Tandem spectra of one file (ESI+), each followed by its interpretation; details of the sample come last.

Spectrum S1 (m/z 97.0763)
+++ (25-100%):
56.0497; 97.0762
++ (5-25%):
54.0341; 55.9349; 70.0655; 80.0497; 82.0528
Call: The ion is C5H9N2+. Estimated probability 1.00. Retention time: 1143 s.
Peak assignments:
  54.0341: C3H4N+ (loss of C2H5N)
  56.0497: C3H6N+ (loss of C2H3N)
  70.0655: C4H8N+ (loss of HCN)
  80.0497: C5H6N+ (loss of NH3)
  97.0762: C5H9N2+ precursor

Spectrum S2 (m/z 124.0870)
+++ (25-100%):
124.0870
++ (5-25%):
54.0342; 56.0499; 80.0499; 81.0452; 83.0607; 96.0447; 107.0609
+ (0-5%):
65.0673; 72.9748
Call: The ion is C6H10N3+. Estimated probability 1.00. Retention time: 1144 s.
Peak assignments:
  54.0342: C3H4N+ (loss of C3H6N2)
  56.0499: C3H6N+ (loss of C3H4N2)
  80.0499: C5H6N+ (loss of CH4N2)
  81.0452: C4H5N2+ (loss of C2H5N)
  83.0607: C4H7N2+ (loss of C2H3N)
  107.0609: C6H7N2+ (loss of NH3)
  124.0870: C6H10N3+ precursor

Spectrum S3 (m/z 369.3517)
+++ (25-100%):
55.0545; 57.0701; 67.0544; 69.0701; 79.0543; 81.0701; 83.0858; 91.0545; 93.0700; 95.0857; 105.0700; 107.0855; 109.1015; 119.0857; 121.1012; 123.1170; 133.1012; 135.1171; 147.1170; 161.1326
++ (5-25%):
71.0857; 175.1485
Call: The ion is C27H45+. Class: Steroids and steroid derivatives. Estimated probability 1.00. Retention time: 1146 s.
Peak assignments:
  55.0545: C4H7+
  57.0701: C4H9+
  67.0544: C5H7+
  69.0701: C5H9+
  71.0857: C5H11+
  79.0543: C6H7+
  81.0701: C6H9+
  83.0858: C6H11+
  91.0545: C7H7+
  93.0700: C7H9+
  95.0857: C7H11+
  105.0700: C8H9+
  107.0855: C8H11+
  109.1015: C8H13+
  119.0857: C9H11+
  121.1012: C9H13+
  123.1170: C9H15+
  133.1012: C10H13+
  135.1171: C10H15+
  147.1170: C11H15+
  161.1326: C12H17+
  175.1485: C13H19+ (loss of C14H26)

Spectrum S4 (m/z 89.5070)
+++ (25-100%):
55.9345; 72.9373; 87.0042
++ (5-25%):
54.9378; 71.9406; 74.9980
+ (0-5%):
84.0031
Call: Not annotated. Retention time: 1147 s.

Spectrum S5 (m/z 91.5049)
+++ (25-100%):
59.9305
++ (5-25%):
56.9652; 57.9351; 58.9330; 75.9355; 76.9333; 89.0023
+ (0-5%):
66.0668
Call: No confident match or formula. Retention time: 1147 s.

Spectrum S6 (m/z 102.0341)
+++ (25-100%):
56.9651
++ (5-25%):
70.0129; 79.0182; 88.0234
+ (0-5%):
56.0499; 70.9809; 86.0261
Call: Unknown. Retention time: 1148 s.

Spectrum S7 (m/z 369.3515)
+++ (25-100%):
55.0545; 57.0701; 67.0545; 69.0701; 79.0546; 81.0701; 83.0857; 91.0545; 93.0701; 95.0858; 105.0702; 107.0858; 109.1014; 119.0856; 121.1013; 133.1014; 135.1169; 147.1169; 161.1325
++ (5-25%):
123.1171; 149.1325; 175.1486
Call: The ion is C27H45+. Class: Steroids and steroid derivatives. Estimated probability 1.00. Retention time: 1153 s.
Peak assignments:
  55.0545: C4H7+
  57.0701: C4H9+
  67.0545: C5H7+
  69.0701: C5H9+
  79.0546: C6H7+
  81.0701: C6H9+
  83.0857: C6H11+
  91.0545: C7H7+
  93.0701: C7H9+
  95.0858: C7H11+
  105.0702: C8H9+
  107.0858: C8H11+
  109.1014: C8H13+
  119.0856: C9H11+
  121.1013: C9H13+
  123.1171: C9H15+
  133.1014: C10H13+
  135.1169: C10H15+
  147.1169: C11H15+
  149.1325: C11H17+
  161.1325: C12H17+
  175.1486: C13H19+ (loss of C14H26)

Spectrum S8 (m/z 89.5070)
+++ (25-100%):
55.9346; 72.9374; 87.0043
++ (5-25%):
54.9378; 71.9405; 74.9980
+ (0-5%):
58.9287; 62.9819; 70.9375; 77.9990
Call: Not annotated. Retention time: 1154 s.

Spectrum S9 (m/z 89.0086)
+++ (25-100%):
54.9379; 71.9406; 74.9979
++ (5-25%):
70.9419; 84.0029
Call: Not annotated. Retention time: 1156 s.

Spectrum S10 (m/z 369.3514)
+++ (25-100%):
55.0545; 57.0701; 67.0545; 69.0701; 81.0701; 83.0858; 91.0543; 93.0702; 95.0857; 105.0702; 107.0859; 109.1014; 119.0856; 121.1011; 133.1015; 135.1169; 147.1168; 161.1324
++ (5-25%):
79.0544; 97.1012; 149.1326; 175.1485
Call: The ion is C27H45+. Class: Steroids and steroid derivatives. Estimated probability 1.00. Retention time: 1159 s.
Peak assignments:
  55.0545: C4H7+
  57.0701: C4H9+
  67.0545: C5H7+
  69.0701: C5H9+
  79.0544: C6H7+
  81.0701: C6H9+
  83.0858: C6H11+
  91.0543: C7H7+
  93.0702: C7H9+
  95.0857: C7H11+
  97.1012: C7H13+
  105.0702: C8H9+
  107.0859: C8H11+
  109.1014: C8H13+
  119.0856: C9H11+
  121.1011: C9H13+
  133.1015: C10H13+
  135.1169: C10H15+
  147.1168: C11H15+
  149.1326: C11H17+
  161.1324: C12H17+
  175.1485: C13H19+ (loss of C14H26)

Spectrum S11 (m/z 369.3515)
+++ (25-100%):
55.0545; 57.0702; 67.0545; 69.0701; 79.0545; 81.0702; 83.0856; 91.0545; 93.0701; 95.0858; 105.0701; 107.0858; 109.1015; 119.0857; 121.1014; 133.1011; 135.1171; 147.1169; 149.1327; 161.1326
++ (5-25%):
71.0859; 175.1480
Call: The ion is C27H45+. Class: Steroids and steroid derivatives. Estimated probability 1.00. Retention time: 1166 s.
Peak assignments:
  55.0545: C4H7+
  57.0702: C4H9+
  67.0545: C5H7+
  69.0701: C5H9+
  71.0859: C5H11+
  79.0545: C6H7+
  81.0702: C6H9+
  83.0856: C6H11+
  91.0545: C7H7+
  93.0701: C7H9+
  95.0858: C7H11+
  105.0701: C8H9+
  107.0858: C8H11+
  109.1015: C8H13+
  119.0857: C9H11+
  121.1014: C9H13+
  133.1011: C10H13+
  135.1171: C10H15+
  147.1169: C11H15+
  149.1327: C11H17+
  161.1326: C12H17+
  175.1480: C13H19+ (loss of C14H26)

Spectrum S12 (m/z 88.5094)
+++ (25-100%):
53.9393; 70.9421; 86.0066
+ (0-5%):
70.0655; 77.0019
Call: No confident match or formula. Retention time: 1169 s.

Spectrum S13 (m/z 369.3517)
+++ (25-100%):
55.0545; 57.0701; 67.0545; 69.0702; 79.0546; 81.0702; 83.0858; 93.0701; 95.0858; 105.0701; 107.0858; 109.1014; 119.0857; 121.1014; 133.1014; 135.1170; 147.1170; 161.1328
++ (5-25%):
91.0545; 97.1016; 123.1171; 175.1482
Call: The ion is C27H45+. Class: Steroids and steroid derivatives. Estimated probability 1.00. Retention time: 1172 s.
Peak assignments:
  55.0545: C4H7+
  57.0701: C4H9+
  67.0545: C5H7+
  69.0702: C5H9+
  79.0546: C6H7+
  81.0702: C6H9+
  83.0858: C6H11+
  91.0545: C7H7+
  93.0701: C7H9+
  95.0858: C7H11+
  97.1016: C7H13+
  105.0701: C8H9+
  107.0858: C8H11+
  109.1014: C8H13+
  119.0857: C9H11+
  121.1014: C9H13+
  123.1171: C9H15+
  133.1014: C10H13+
  135.1170: C10H15+
  147.1170: C11H15+
  161.1328: C12H17+
  175.1482: C13H19+ (loss of C14H26)

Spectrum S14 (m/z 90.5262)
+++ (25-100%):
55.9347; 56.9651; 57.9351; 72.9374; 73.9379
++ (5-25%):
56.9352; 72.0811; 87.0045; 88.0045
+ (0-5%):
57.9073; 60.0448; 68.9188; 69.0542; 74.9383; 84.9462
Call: No annotation. Retention time: 1176 s.

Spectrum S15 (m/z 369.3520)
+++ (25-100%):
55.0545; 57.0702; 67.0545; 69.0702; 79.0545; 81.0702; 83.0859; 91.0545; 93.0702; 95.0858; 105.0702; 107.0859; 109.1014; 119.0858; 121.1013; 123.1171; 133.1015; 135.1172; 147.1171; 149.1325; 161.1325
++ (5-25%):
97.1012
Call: The ion is C27H45+. Class: Steroids and steroid derivatives. Estimated probability 1.00. Retention time: 1180 s.
Peak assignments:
  55.0545: C4H7+
  57.0702: C4H9+
  67.0545: C5H7+
  69.0702: C5H9+
  79.0545: C6H7+
  81.0702: C6H9+
  83.0859: C6H11+
  91.0545: C7H7+
  93.0702: C7H9+
  95.0858: C7H11+
  97.1012: C7H13+
  105.0702: C8H9+
  107.0859: C8H11+
  109.1014: C8H13+
  119.0858: C9H11+
  121.1013: C9H13+
  123.1171: C9H15+
  133.1015: C10H13+
  135.1172: C10H15+
  147.1171: C11H15+
  149.1325: C11H17+
  161.1325: C12H17+

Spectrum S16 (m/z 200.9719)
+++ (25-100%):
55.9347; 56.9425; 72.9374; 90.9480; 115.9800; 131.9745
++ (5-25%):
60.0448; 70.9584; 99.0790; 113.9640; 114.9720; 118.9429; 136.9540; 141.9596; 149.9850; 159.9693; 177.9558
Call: No annotation. Retention time: 1182 s.

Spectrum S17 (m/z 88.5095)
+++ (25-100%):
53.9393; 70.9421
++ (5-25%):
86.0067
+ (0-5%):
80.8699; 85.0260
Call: No annotation. Retention time: 1189 s.

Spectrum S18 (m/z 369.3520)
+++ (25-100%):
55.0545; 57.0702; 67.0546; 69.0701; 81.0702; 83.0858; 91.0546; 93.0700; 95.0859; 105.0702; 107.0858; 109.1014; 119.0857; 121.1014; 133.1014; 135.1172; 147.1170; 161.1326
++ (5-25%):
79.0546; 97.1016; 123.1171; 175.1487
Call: The ion is C27H45+. Class: Steroids and steroid derivatives. Estimated probability 1.00. Retention time: 1189 s.
Peak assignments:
  55.0545: C4H7+
  57.0702: C4H9+
  67.0546: C5H7+
  69.0701: C5H9+
  79.0546: C6H7+
  81.0702: C6H9+
  83.0858: C6H11+
  91.0546: C7H7+
  93.0700: C7H9+
  95.0859: C7H11+
  97.1016: C7H13+
  105.0702: C8H9+
  107.0858: C8H11+
  109.1014: C8H13+
  119.0857: C9H11+
  121.1014: C9H13+
  123.1171: C9H15+
  133.1014: C10H13+
  135.1172: C10H15+
  147.1170: C11H15+
  161.1326: C12H17+
  175.1487: C13H19+ (loss of C14H26)

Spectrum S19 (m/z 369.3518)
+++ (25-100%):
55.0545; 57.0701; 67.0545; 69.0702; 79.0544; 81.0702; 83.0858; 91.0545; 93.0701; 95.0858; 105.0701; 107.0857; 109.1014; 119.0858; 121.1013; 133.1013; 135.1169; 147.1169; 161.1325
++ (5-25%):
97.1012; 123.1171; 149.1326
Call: The ion is C27H45+. Estimated probability 1.00. Retention time: 1197 s.
Peak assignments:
  55.0545: C4H7+
  57.0701: C4H9+
  67.0545: C5H7+
  69.0702: C5H9+
  79.0544: C6H7+
  81.0702: C6H9+
  83.0858: C6H11+
  91.0545: C7H7+
  93.0701: C7H9+
  95.0858: C7H11+
  97.1012: C7H13+
  105.0701: C8H9+
  107.0857: C8H11+
  109.1014: C8H13+
  119.0858: C9H11+
  121.1013: C9H13+
  123.1171: C9H15+
  133.1013: C10H13+
  135.1169: C10H15+
  147.1169: C11H15+
  149.1326: C11H17+
  161.1325: C12H17+

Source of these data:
MS platform: Orbitrap Fusion Lumos
Preparation in this study: Orbitrap Fusion Lumos LC-MS/MS of authentic standards for comparison with mushroom extract.
Study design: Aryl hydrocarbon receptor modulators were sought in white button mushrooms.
Run type: standard
Material: 2-aminobenzothiazole
Data set: Isolation and Identification of Aryl Hydrocarbon Receptor Modulators in White Button Mushrooms (Agaricus bisporus)
MassIVE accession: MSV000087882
